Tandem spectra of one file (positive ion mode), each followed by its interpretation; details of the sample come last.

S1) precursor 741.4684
81.070 8 C6H9+
95.086 12 C7H11+
109.102 9 C8H13+
135.118 6 C10H15+
195.003 100 C3H9NaO6P+
265.253 6 C18H33O+
339.290 4 C21H39O3+
603.535 28
741.466 54 C38H71NaO10P+ (precursor)
Best ion formula, uncertain: C38H71NaO10P+. It comes off at 18.3 min.

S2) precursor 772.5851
86.097 4
184.074 100 C5H15NO4P+
362.269 18 C22H36NO3+
772.583 22 C43H83NO8P+ (precursor)
Likely formula C43H82NO8P ([M+H]+, ion C43H83NO8P+). It comes off at 18.6 min.

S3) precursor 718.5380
81.070 40 C6H9+
83.086 32 C6H11+
95.086 60 C7H11+
97.101 32 C7H13+
121.101 38 C9H13+
135.117 33 C10H15+
547.471 97 C35H63O4+
575.503 72 C37H67O4+
577.517 100 C37H69O4+
718.535 43 C39H77NO8P+ (precursor)
[M+H]+ of PE 34:1, C39H76NO8P (rule-based lipid annotation). Only the total of carbons and double bonds is known. It comes off at 18.7 min.

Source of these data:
Sample origin: Vibrio
Mass spectrometer: impact II
Study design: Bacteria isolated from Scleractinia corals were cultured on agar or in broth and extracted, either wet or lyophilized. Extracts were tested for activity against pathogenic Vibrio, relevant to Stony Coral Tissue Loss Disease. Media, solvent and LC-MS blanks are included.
Strain: Cn-5-10
Extract: Wet
Medium: agar
Project: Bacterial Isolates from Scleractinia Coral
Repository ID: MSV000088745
